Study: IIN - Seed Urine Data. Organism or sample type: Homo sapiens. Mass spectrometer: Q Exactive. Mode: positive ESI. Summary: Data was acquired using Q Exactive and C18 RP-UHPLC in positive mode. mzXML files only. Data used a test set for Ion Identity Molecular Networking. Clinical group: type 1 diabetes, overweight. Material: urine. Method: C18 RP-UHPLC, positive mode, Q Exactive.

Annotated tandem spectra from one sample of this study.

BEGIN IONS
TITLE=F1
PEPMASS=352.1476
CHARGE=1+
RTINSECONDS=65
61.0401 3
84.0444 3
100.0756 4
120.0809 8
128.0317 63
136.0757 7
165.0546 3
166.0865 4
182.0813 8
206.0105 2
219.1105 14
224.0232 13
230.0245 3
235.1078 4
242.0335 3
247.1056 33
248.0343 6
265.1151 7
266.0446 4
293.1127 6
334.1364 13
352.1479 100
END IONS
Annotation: C14H23N3NaO6+; most likely C14H23N3O6 as [M+Na]+. No structure assigned. (p = 0.93).
Peak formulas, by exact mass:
352.1479 precursor
334.1364 C14H21N3NaO5+ (H2O lost)
293.1127 C14H17N2O5+ (H6NNaO lost)
265.1151 C11H18N2NaO4+ (C3H5NO2 lost)
247.1056 C11H16N2NaO3+ (C3H7NO3 lost)
235.1078 C12H15N2O3+ (C2H8NNaO3 lost)
219.1105 C10H16N2NaO2+ (C4H7NO4 lost)
182.0813 C9H12NO3+ (C5H11N2NaO3 lost)
166.0865 C9H12NO2+ (C5H11N2NaO4 lost)
165.0546 C9H9O3+ (C5H14N3NaO3 lost)
136.0757 C8H10NO+
128.0317 C3H7NNaO3+
120.0809 C8H10N+
100.0756 C5H10NO+
84.0444 C4H6NO+

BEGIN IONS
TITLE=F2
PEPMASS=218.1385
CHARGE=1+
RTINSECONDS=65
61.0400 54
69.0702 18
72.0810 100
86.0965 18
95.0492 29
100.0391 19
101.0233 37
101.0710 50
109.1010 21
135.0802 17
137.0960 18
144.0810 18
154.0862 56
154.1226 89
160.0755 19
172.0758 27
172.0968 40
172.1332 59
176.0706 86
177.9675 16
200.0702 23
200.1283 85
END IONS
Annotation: Composition C10H20NO4+; not identified further. Likely class: Carboxylic acids and derivatives. (p = 1.00).
Peak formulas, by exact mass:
200.1283 C10H18NO3+ (H2O lost)
172.1332 C9H18NO2+ (CH2O2 lost)
172.0968 C8H14NO3+ (C2H6O lost)
154.1226 C9H16NO+ (CH2O2 + H2O lost)
154.0862 C8H12NO2+ (C2H8O2 lost)
137.0960 C9H13O+ (CH7NO3 lost)
135.0802 C9H11O+ (CH9NO3 lost)
109.1010 C8H13+ (C2H7NO4 lost)
101.0233 C4H5O3+ (C6H15NO lost)
100.0391 C4H6NO2+ (C6H14O2 lost)
95.0492 C6H7O+ (C4H13NO3 lost)
86.0965 C5H12N+ (C5H8O4 lost)
72.0810 C4H10N+ (C6H10O4 lost)
69.0702 C5H9+ (C5H11NO4 lost)

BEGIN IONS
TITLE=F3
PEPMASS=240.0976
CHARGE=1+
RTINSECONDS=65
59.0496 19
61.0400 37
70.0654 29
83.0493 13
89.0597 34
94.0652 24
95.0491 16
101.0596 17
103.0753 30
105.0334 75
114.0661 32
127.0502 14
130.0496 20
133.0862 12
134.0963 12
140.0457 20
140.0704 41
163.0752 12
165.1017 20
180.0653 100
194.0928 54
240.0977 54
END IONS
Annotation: Composition C10H14N3O4+; not identified further. (p = 0.99).
Peak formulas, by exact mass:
240.0977 precursor
194.0928 C9H12N3O2+ (CH2O2 lost)
180.0653 C9H10NO3+ (CH4N2O lost)
165.1017 C9H13N2O+ (CHNO3 lost)
140.0704 C7H10NO2+ (C3H4N2O2 lost)
140.0457 C5H6N3O2+ (C5H8O2 lost)
134.0963 C9H12N+ (CH2N2O4 lost)
130.0496 C5H8NO3+ (C5H6N2O lost)
127.0502 C5H7N2O2+ (C5H7NO2 lost)
114.0661 C4H8N3O+ (C6H6O3 lost)
105.0334 C7H5O+ (C3H9N3O3 lost)
103.0753 C5H11O2+ (C5H3N3O2 lost)
101.0596 C5H9O2+ (C5H5N3O2 lost)
95.0491 C6H7O+ (C4H7N3O3 lost)
94.0652 C6H8N+ (C4H6N2O4 lost)
89.0597 C4H9O2+ (C6H5N3O2 lost)
83.0493 C5H7O+ (C5H7N3O3 lost)
70.0654 C4H8N+ (C6H6N2O4 lost)
59.0496 C3H7O+ (C7H7N3O3 lost)

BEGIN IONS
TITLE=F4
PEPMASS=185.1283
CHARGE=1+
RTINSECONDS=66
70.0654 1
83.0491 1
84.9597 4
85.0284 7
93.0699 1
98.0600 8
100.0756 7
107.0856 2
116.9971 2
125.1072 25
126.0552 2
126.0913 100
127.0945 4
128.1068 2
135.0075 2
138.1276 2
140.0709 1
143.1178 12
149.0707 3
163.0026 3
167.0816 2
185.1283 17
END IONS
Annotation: Composition C9H17N2O2+; not identified further. (p = 1.00).
Peak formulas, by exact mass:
185.1283 precursor
143.1178 C7H15N2O+ (C2H2O lost)
126.0913 C7H12NO+ (C2H5NO lost)
125.1072 C7H13N2+ (C2H4O2 lost)
100.0756 C5H10NO+ (C4H7NO lost)
98.0600 C5H8NO+ (C4H9NO lost)
85.0284 C4H5O2+ (C5H12N2 lost)

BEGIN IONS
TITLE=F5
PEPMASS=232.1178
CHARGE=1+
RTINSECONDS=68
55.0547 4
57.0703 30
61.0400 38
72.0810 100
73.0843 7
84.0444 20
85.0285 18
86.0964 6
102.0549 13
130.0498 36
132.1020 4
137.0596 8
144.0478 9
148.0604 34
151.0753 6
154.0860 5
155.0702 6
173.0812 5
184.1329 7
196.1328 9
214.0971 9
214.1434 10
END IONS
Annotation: C10H18NO5+; most likely C10H17NO5 as [M+H]+. No structure assigned. Likely class: Carboxylic acids and derivatives. (p = 0.97).
Peak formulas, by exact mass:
173.0812 C8H13O4+ (C2H5NO lost)
155.0702 C8H11O3+ (C2H7NO2 lost)
154.0860 C8H12NO2+ (C2H6O3 lost)
151.0753 C9H11O2+ (CH7NO3 lost)
148.0604 C5H10NO4+ (C5H8O lost)
137.0596 C8H9O2+ (C2H9NO3 lost)
132.1020 C6H14NO2+ (C4H4O3 lost)
130.0498 C5H8NO3+ (C5H10O2 lost)
102.0549 C4H8NO2+ (C6H10O3 lost)
86.0964 C5H12N+ (C5H6O5 lost)
85.0285 C4H5O2+ (C6H13NO3 lost)
84.0444 C4H6NO+ (C6H12O4 lost)
72.0810 C4H10N+ (C6H8O5 lost)
57.0703 C4H9+ (C6H9NO5 lost)
55.0547 C4H7+ (C6H11NO5 lost)
Possible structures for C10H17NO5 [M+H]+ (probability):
CC(C)CC(=O)NC(CCC(=O)O)C(=O)O (18%)
2-(2-methylbutanoylamino)pentanedioic acid, CCC(C)C(=O)NC(CCC(=O)O)C(=O)O (10%)
other (72%)

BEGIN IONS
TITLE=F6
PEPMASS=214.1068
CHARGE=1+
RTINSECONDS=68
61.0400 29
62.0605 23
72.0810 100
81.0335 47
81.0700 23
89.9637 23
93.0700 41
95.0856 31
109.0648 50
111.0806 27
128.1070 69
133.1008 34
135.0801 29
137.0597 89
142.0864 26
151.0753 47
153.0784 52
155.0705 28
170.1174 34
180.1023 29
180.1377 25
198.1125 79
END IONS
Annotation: Composition C10H16NO4+; not identified further. (p = 1.00).
Peak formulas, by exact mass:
170.1174 C9H16NO2+ (CO2 lost)
155.0705 C8H11O3+ (C2H5NO lost)
153.0784 C8H11NO2+•
151.0753 C9H11O2+ (CH5NO2 lost)
142.0864 C7H12NO2+ (C3H4O2 lost)
137.0597 C8H9O2+ (C2H7NO2 lost)
135.0801 C9H11O+ (CH5NO3 lost)
128.1070 C7H14NO+ (C3H2O3 lost)
111.0806 C7H11O+ (C3H5NO3 lost)
109.0648 C7H9O+ (C3H7NO3 lost)
95.0856 C7H11+ (C3H5NO4 lost)
93.0700 C7H9+ (C3H7NO4 lost)
81.0700 C6H9+ (C4H7NO4 lost)
81.0335 C5H5O+ (C5H11NO3 lost)
72.0810 C4H10N+ (C6H6O4 lost)
62.0605 C2H8NO+ (C8H8O3 lost)

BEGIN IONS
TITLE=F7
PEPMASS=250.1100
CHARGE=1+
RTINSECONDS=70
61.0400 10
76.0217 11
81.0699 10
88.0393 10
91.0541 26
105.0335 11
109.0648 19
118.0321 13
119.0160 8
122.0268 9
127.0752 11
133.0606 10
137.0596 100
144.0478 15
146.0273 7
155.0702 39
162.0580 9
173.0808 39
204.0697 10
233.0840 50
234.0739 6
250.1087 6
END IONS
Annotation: Best ion formula, uncertain: C10H20NO4S+. (p = 0.81).
Peak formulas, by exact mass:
250.1087 precursor
233.0840 C10H17O4S+ (NH3 lost)
204.0697 C8H14NO3S+ (C2H6O lost)
173.0808 C8H13O4+ (C2H7NS lost)
162.0580 C6H12NO2S+ (C4H8O2 lost)
155.0702 C8H11O3+ (C2H9NOS lost)
146.0273 C5H8NO2S+ (C5H12O2 lost)
144.0478 C6H10NOS+ (C4H10O3 lost)
137.0596 C8H9O2+ (C2H11NO2S lost)
127.0752 C7H11O2+ (C3H9NO2S lost)
122.0268 C3H8NO2S+ (C7H12O2 lost)
119.0160 C4H7O2S+ (C6H13NO2 lost)
118.0321 C4H8NOS+ (C6H12O3 lost)
109.0648 C7H9O+ (C3H11NO3S lost)
105.0335 C7H5O+ (C3H15NO3S lost)
91.0541 C7H7+ (C3H13NO4S lost)
88.0393 C3H6NO2+ (C7H14O2S lost)
81.0699 C6H9+ (C4H11NO4S lost)
76.0217 C2H6NS+ (C8H14O4 lost)

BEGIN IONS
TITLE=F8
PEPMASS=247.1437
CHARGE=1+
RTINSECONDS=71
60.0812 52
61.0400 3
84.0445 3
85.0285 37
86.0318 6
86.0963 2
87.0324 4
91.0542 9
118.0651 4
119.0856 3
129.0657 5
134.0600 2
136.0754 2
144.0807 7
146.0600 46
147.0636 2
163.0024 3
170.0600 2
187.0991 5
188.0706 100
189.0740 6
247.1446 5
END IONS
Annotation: Formula C14H18N2O2, ion [M+H]+. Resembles Hypaphorine (C[N+](C)(C)C(Cc1c[nH]c2ccccc12)C(=O)[O-]) but not peak for peak; possibly an isomer.
Peak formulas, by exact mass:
247.1446 precursor
188.0706 C11H10NO2+ (C3H9N lost)
170.0600 C11H8NO+ (C3H11NO lost)
146.0600 C9H8NO+ (C5H11NO lost)
144.0807 C10H10N+ (C4H9NO2 lost)
118.0651 C8H8N+ (C6H11NO2 lost)
60.0812 C3H10N+ (C11H9NO2 lost)

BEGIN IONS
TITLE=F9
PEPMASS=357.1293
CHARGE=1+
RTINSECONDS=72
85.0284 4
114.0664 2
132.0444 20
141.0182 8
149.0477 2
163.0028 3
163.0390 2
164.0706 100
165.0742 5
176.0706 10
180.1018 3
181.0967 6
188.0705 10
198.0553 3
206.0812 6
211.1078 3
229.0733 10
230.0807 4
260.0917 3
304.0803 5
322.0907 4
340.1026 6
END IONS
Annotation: C15H21N2O8+; most likely C15H17NO8 as [M+NH4]+. No structure assigned. (p = 0.99).
Peak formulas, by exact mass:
340.1026 C15H18NO8+ (NH3 lost)
304.0803 C15H14NO6+ (2 H2O + NH3 lost)
229.0733 C13H11NO3+•
206.0812 C11H12NO3+ (C4H9NO5 lost)
188.0705 C11H10NO2+ (C4H11NO6 lost)
181.0967 C9H13N2O2+ (C6H8O6 lost)
176.0706 C10H10NO2+ (C5H11NO6 lost)
164.0706 C9H10NO2+ (C6H11NO6 lost)
141.0182 C6H5O4+
132.0444 C8H6NO+
Possible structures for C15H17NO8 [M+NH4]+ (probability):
6-Hydroxy-5-methoxyindole glucuronide, COc1cc2cc[nH]c2cc1OC1OC(C(=O)O)C(O)C(O)C1O (11%)
5-Hydroxy-6-methoxyindole glucuronide, COc1cc2[nH]ccc2cc1OC1OC(C(=O)O)C(O)C(O)C1O (4%)
other (85%)

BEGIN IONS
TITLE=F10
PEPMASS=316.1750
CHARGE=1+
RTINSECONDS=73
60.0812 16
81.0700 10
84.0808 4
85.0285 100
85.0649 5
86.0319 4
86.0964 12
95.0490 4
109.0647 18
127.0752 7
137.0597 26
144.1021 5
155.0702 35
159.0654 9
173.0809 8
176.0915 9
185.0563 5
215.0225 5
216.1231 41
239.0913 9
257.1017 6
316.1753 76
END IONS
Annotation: acylcarnitine; CAR 8:2;O2; C15H25NO6; [M+H]+. Only the carbons, unsaturation and extra oxygens of the chain are known.
Peak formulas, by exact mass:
316.1753 precursor
257.1017 C12H17O6+ (C3H9N lost)
239.0913 C12H15O5+ (C3H11NO lost)
216.1231 C10H18NO4+ (C5H8O2 lost)
176.0915 C7H14NO4+ (C8H12O2 lost)
173.0809 C8H13O4+ (C7H13NO2 lost)
159.0654 C7H11O4+ (C8H15NO2 lost)
155.0702 C8H11O3+ (C7H15NO3 lost)
144.1021 C7H14NO2+ (C8H12O4 lost)
137.0597 C8H9O2+ (C7H17NO4 lost)
127.0752 C7H11O2+ (C8H15NO4 lost)
109.0647 C7H9O+
86.0964 C5H12N+
85.0649 C5H9O+
85.0285 C4H5O2+
81.0700 C6H9+
60.0812 C3H10N+

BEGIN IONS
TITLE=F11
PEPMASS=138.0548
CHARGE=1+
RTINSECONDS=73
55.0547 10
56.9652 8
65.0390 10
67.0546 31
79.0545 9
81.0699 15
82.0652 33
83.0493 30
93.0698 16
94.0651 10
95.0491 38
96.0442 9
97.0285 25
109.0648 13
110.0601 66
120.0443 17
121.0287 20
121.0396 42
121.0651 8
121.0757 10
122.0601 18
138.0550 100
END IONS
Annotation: Composition C7H8NO2+; not identified further. (p = 0.98).
Peak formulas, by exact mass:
138.0550 precursor
121.0287 C7H5O2+ (NH3 lost)
120.0443 C7H6NO+ (H2O lost)
110.0601 C6H8NO+ (CO lost)
97.0285 C5H5O2+ (C2H3N lost)
96.0442 C5H6NO+ (C2H2O lost)
95.0491 C6H7O+ (HNCO lost)
94.0651 C6H8N+ (CO2 lost)
83.0493 C5H7O+ (C2HNO lost)
82.0652 C5H8N+ (C2O2 lost)
79.0545 C6H7+ (CHNO2 lost)
67.0546 C5H7+ (C2HNO2 lost)
65.0390 C5H5+ (C2H3NO2 lost)
55.0547 C4H7+ (C3HNO2 lost)

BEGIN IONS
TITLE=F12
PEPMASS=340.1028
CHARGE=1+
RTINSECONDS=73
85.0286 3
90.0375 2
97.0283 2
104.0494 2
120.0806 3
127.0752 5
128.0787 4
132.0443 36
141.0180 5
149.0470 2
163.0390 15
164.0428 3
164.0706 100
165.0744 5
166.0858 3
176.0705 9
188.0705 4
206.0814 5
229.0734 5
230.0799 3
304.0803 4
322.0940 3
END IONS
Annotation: C15H18NO8+; most likely C15H17NO8 as [M+H]+. No structure assigned. (p = 1.00).
Peak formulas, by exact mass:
206.0814 C11H12NO3+ (C4H6O5 lost)
188.0705 C11H10NO2+ (C4H8O6 lost)
176.0705 C10H10NO2+ (C5H8O6 lost)
164.0706 C9H10NO2+ (C6H8O6 lost)
163.0390 C9H7O3+ (C6H11NO5 lost)
141.0180 C6H5O4+ (C9H13NO4 lost)
132.0443 C8H6NO+
127.0752 C7H11O2+

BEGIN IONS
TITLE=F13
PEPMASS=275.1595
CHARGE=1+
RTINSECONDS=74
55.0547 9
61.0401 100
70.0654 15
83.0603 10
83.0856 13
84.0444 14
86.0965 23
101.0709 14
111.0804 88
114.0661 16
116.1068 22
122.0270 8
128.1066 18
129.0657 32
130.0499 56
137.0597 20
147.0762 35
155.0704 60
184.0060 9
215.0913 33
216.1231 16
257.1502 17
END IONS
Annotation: C12H23N2O5+; most likely C12H22N2O5 as [M+H]+. No structure assigned. Likely class: Carboxylic acids and derivatives. (p = 0.96).
Peak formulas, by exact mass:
257.1502 C12H21N2O4+ (H2O lost)
216.1231 C10H18NO4+ (C2H5NO lost)
215.0913 C10H15O5+ (C2H8N2 lost)
155.0704 C8H11O3+ (C4H12N2O2 lost)
147.0762 C5H11N2O3+ (C7H12O2 lost)
137.0597 C8H9O2+ (C4H14N2O3 lost)
130.0499 C5H8NO3+ (C7H15NO2 lost)
129.0657 C5H9N2O2+ (C7H14O3 lost)
128.1066 C7H14NO+ (C5H9NO4 lost)
116.1068 C6H14NO+ (C6H9NO4 lost)
111.0804 C7H11O+ (C5H12N2O4 lost)
101.0709 C4H9N2O+ (C8H14O4 lost)
86.0965 C5H12N+ (C7H11NO5 lost)
84.0444 C4H6NO+ (C8H17NO4 lost)
83.0856 C6H11+ (C6H12N2O5 lost)
83.0603 C4H7N2+ (C8H16O5 lost)
70.0654 C4H8N+
55.0547 C4H7+
Possible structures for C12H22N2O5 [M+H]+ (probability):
N(2)-(3-hydroxy-3-methylhexanoyl)-glutamine, CCCC(C)(O)CC(=O)NC(CCC(N)=O)C(=O)O (6%)
5-amino-2-(3-hydroxyheptanoylamino)-5-oxopentanoic acid, CCCCC(O)CC(=O)NC(CCC(N)=O)C(=O)O (in silico) (4%)
other (90%)

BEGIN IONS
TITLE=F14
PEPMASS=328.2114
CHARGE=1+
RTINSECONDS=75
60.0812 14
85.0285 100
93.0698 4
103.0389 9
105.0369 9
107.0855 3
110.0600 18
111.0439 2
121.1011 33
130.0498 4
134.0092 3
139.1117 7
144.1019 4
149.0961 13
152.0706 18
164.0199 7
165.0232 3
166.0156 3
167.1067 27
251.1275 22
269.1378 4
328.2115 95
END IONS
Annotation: Lipid: CAR 10:2;O (C17H29NO5, [M+H]+).
Peak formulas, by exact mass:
328.2115 precursor
251.1275 C14H19O4+ (C3H11NO lost)
167.1067 C10H15O2+ (C7H15NO3 lost)
152.0706 C8H10NO2+ (C9H20O3 lost)
149.0961 C10H13O+ (C7H17NO4 lost)
139.1117 C9H15O+ (C8H15NO4 lost)
121.1011 C9H13+
110.0600 C6H8NO+
103.0389 C4H7O3+
93.0698 C7H9+
85.0285 C4H5O2+
60.0812 C3H10N+

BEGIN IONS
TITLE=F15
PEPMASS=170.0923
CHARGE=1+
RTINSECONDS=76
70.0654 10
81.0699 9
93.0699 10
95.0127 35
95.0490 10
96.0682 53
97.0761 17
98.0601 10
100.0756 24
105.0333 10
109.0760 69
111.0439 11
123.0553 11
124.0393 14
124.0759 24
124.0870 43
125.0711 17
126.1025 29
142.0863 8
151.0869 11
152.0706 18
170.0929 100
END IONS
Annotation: C7H12N3O2+; most likely C7H11N3O2 as [M+H]+. No structure assigned. (p = 0.97).
Peak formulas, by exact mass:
170.0929 precursor
126.1025 C6H12N3+ (CO2 lost)
125.0711 C6H9N2O+ (CH3NO lost)
124.0870 C6H10N3+ (CH2O2 lost)
124.0393 C6H6NO2+ (CH6N2 lost)
123.0553 C6H7N2O+ (CH5NO lost)
111.0439 C6H7O2+ (CH5N3 lost)
109.0760 C6H9N2+ (CH3NO2 lost)
100.0756 C5H10NO+ (C2H2N2O lost)
98.0601 C5H8NO+ (C2H4N2O lost)
97.0761 C5H9N2+ (C2H3NO2 lost)
95.0490 C6H7O+ (CH5N3O lost)
95.0127 C5H3O2+ (C2H9N3 lost)
81.0699 C6H9+ (CH3N3O2 lost)
70.0654 C4H8N+ (C3H4N2O2 lost)
Possible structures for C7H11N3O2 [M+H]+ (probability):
3-methylhistidine, Cn1cncc1CC(N)C(=O)O (43%)
1-Methyl-L-histidine, Cn1cnc(CC(N)C(=O)O)c1 (11%)
other (46%)

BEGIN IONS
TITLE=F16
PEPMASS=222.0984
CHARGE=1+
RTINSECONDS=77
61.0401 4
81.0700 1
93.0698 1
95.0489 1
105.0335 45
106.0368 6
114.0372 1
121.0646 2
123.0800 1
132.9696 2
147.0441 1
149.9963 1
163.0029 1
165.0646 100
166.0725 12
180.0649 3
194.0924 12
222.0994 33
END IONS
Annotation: Composition C9H12N5O2+; not identified further. Likely class: Pteridines and derivatives. (p = 0.93).
Peak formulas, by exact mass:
222.0994 precursor
166.0725 C6H8N5O+ (C3H4O lost)
165.0646 C6H7N5O+•

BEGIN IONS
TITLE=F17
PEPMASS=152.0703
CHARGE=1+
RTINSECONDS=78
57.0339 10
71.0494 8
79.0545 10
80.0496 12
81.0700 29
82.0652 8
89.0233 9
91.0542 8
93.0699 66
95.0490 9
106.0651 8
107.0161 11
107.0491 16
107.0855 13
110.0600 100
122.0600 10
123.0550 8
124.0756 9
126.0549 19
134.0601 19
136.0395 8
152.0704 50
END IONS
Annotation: Composition C8H10NO2+; not identified further. (p = 1.00) Possibly an in-source product of F14.
Peak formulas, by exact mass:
152.0704 precursor
136.0395 C7H6NO2+ (CH4 lost)
134.0601 C8H8NO+ (H2O lost)
126.0549 C6H8NO2+ (C2H2 lost)
124.0756 C7H10NO+ (CO lost)
122.0600 C7H8NO+ (CH2O lost)
110.0600 C6H8NO+ (C2H2O lost)
107.0491 C7H7O+ (CH3NO lost)
106.0651 C7H8N+ (CH2O2 lost)
95.0490 C6H7O+ (C2H3NO lost)
93.0699 C7H9+ (CHNO2 lost)
91.0542 C7H7+ (CH3NO2 lost)
82.0652 C5H8N+ (C3H2O2 lost)
81.0700 C6H9+ (C2HNO2 lost)
80.0496 C5H6N+ (C3H4O2 lost)
79.0545 C6H7+ (C2H3NO2 lost)
71.0494 C4H7O+ (C4H3NO lost)
57.0339 C3H5O+ (C5H5NO lost)

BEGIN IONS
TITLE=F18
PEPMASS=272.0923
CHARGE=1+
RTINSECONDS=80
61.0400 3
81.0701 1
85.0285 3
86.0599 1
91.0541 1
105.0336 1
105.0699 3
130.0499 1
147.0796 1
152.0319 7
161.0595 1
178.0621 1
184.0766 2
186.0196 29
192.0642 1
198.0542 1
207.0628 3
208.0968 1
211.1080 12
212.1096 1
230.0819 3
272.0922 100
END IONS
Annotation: C10H19NNaO4S+; most likely C10H19NO4S as [M+Na]+. No structure assigned. Likely class: Carboxylic acids and derivatives. (p = 0.90).
Peak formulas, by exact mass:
272.0922 precursor
230.0819 C8H17NNaO3S+ (C2H2O lost)
186.0196 C5H9NNaO3S+ (C5H10O lost)
184.0766 C7H15NNaOS+ (C3H4O3 lost)
152.0319 C5H7NNaO3+ (C5H12OS lost)
147.0796 C10H11O+ (H8NNaO3S lost)
130.0499 C5H8NO3+ (C5H11NaOS lost)
105.0699 C8H9+ (C2H10NNaO4S lost)
105.0336 C7H5O+ (C3H14NNaO3S lost)
86.0599 C4H8NO+ (C6H11NaO3S lost)
85.0285 C4H5O2+ (C6H14NNaO2S lost)
81.0701 C6H9+ (C4H10NNaO4S lost)
Possible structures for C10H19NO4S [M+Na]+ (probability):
N-acetylfelinine*, CC(=O)NC(CSC(C)(C)CCO)C(=O)O (38%)
other (62%)

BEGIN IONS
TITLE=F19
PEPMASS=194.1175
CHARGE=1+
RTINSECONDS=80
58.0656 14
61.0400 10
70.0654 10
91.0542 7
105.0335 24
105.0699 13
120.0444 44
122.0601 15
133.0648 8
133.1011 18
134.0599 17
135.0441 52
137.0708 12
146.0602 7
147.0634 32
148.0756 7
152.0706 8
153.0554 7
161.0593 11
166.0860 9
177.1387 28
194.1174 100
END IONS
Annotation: Composition C11H16NO2+; not identified further. (p = 0.98).
Peak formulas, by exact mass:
194.1174 precursor
166.0860 C9H12NO2+ (C2H4 lost)
152.0706 C8H10NO2+ (C3H6 lost)
148.0756 C9H10NO+ (C2H6O lost)
146.0602 C9H8NO+ (C2H8O lost)
135.0441 C8H7O2+ (C3H9N lost)
134.0599 C8H8NO+ (C3H8O lost)
133.1011 C10H13+ (CH3NO2 lost)
133.0648 C9H9O+ (C2H7NO lost)
122.0601 C7H8NO+ (C4H8O lost)
120.0444 C7H6NO+ (C4H10O lost)
105.0699 C8H9+ (C3H7NO2 lost)
105.0335 C7H5O+ (C4H11NO lost)
91.0542 C7H7+ (C4H9NO2 lost)
70.0654 C4H8N+ (C7H8O2 lost)
58.0656 C3H8N+ (C8H8O2 lost)

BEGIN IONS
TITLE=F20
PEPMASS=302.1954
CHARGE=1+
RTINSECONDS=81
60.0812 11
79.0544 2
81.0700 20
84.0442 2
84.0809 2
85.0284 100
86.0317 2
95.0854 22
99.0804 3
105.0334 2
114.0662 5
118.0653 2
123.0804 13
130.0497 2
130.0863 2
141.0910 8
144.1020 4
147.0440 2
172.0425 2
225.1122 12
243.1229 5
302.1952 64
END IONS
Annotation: Level 3: CAR 8:1;O | C15H27NO5 | [M+H]+.
Peak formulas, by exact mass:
302.1952 precursor
243.1229 C12H19O5+ (C3H9N lost)
225.1122 C12H17O4+ (C3H11NO lost)
144.1020 C7H14NO2+ (C8H14O3 lost)
141.0910 C8H13O2+ (C7H15NO3 lost)
123.0804 C8H11O+ (C7H17NO4 lost)
95.0854 C7H11+
85.0284 C4H5O2+
81.0700 C6H9+
60.0812 C3H10N+

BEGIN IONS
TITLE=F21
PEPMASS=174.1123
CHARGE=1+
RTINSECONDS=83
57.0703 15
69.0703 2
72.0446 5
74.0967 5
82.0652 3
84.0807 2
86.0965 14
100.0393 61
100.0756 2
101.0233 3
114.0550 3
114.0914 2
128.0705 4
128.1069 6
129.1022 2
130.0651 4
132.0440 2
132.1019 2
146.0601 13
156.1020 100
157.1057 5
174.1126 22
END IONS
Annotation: C8H16NO3+; most likely C8H15NO3 as [M+H]+. No structure assigned. (p = 0.98).
Peak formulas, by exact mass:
174.1126 precursor
156.1020 C8H14NO2+ (H2O lost)
128.1069 C7H14NO+ (CH2O2 lost)
100.0393 C4H6NO2+ (C4H10O lost)
86.0965 C5H12N+ (C3H4O3 lost)
74.0967 C4H12N+ (C4H4O3 lost)
72.0446 C3H6NO+ (C5H10O2 lost)
57.0703 C4H9+ (C4H7NO3 lost)
Possible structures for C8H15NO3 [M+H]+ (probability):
4-(butylamino)-4-oxobutanoic acid, CCCCNC(=O)CCC(=O)O (10%)
other (90%)

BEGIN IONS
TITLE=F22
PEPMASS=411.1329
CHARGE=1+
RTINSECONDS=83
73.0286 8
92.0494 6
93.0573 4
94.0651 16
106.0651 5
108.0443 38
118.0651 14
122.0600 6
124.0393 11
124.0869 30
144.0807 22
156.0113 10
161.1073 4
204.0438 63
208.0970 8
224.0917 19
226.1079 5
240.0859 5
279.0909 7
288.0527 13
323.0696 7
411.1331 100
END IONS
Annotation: C17H23N4O6S+; most likely C17H22N4O6S as [M+H]+. No structure assigned. Likely class: Benzene and substituted derivatives. (p = 0.96).
Peak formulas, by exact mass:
411.1331 precursor
323.0696 C14H15N2O5S+ (C3H8N2O lost)
288.0527 C11H14NO6S+ (C6H9N3 lost)
279.0909 C12H15N4O2S+ (C5H8O4 lost)
240.0859 C11H14NO5+ (C6H9N3OS lost)
226.1079 C11H16NO4+ (C6H7N3O2S lost)
224.0917 C11H14NO4+ (C6H9N3O2S lost)
208.0970 C11H14NO3+
161.1073 C10H13N2+
156.0113 C6H6NO2S+
144.0807 C10H10N+
124.0869 C6H10N3+
124.0393 C6H6NO2+
122.0600 C7H8NO+
118.0651 C8H8N+
108.0443 C6H6NO+
106.0651 C7H8N+
94.0651 C6H8N+
92.0494 C6H6N+
73.0286 C3H5O2+
Possible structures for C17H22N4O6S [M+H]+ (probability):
Cc1cc(C)nc(NS(=O)(=O)c2ccc(NC3OCC(O)C(O)C3O)cc2)n1 (in silico) (22%)
other (78%)

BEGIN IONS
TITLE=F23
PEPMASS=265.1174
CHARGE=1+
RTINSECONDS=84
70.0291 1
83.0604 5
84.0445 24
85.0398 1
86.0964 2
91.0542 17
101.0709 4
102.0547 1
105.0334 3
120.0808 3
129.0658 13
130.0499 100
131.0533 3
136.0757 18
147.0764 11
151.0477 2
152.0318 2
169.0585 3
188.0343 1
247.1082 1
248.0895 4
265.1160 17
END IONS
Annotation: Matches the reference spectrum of Phenylacetylglutamine. Formula C13H16N2O4, ion [M+H]+, structure NC(=O)CCC(NC(=O)Cc1ccccc1)C(=O)O.
Peak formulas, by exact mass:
265.1160 precursor
247.1082 C13H15N2O3+ (H2O lost)
147.0764 C5H11N2O3+ (C8H6O lost)
136.0757 C8H10NO+ (C5H7NO3 lost)
130.0499 C5H8NO3+ (C8H9NO lost)
129.0658 C5H9N2O2+ (C8H8O2 lost)
102.0547 C4H8NO2+ (C9H9NO2 lost)
101.0709 C4H9N2O+ (C9H8O3 lost)
91.0542 C7H7+ benzyl/tropylium
84.0445 C4H6NO+ (C9H11NO3 lost)
83.0604 C4H7N2+ (C9H10O4 lost)

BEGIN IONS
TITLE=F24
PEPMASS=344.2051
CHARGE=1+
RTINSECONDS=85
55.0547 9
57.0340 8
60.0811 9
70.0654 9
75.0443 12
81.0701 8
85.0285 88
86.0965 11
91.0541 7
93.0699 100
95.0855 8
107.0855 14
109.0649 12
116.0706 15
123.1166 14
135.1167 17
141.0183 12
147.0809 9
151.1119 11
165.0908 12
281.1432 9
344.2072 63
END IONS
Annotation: CAR 10:2;O2, C17H29NO6, [M+H]+; acylcarnitine by its class-specific fragments. The places of the oxygens and of any double bond are not determined.
Peak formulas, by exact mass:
344.2072 precursor
165.0908 C10H13O2+ (C7H17NO4 lost)
151.1119 C10H15O+ (C7H15NO5 lost)
147.0809 C10H11O+ (C7H19NO5 lost)
141.0183 C6H5O4+
135.1167 C10H15+
123.1166 C9H15+
116.0706 C5H10NO2+
109.0649 C7H9O+
107.0855 C8H11+
95.0855 C7H11+
93.0699 C7H9+
91.0541 C7H7+
86.0965 C5H12N+
85.0285 C4H5O2+
81.0701 C6H9+
75.0443 C3H7O2+
70.0654 C4H8N+
60.0811 C3H10N+
57.0340 C3H5O+
55.0547 C4H7+

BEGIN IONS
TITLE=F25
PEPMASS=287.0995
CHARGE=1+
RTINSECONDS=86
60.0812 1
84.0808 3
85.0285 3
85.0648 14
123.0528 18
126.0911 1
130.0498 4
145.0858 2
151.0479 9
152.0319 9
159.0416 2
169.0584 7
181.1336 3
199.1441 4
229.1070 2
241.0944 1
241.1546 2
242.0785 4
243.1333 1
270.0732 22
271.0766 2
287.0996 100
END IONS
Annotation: C13H16N2O4, seen as [M+Na]+; assigned to Phenylacetylglutamine, NC(=O)CCC(NC(=O)Cc1ccccc1)C(=O)O. Likely class: Carboxylic acids and derivatives. (p = 0.91).
Peak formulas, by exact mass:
287.0996 precursor
270.0732 C13H13NNaO4+ (NH3 lost)
242.0785 C12H13NNaO3+ (CH3NO lost)
241.0944 C12H14N2NaO2+ (CH2O2 lost)
169.0584 C5H10N2NaO3+ (C8H6O lost)
159.0416 C8H8NaO2+ (C5H8N2O2 lost)
152.0319 C5H7NNaO3+ (C8H9NO lost)
151.0479 C5H8N2NaO2+ (C8H8O2 lost)
145.0858 C7H13O3+ (C6H3N2NaO lost)
130.0498 C5H8NO3+ (C8H8NNaO lost)
126.0911 C7H12NO+ (C6H4NNaO3 lost)
123.0528 C4H8N2NaO+ (C9H8O3 lost)
85.0648 C5H9O+
85.0285 C4H5O2+
84.0808 C5H10N+
60.0812 C3H10N+
Possible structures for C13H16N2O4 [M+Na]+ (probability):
Phenylacetylglutamine, NC(=O)CCC(NC(=O)Cc1ccccc1)C(=O)O (91%)
other (9%)
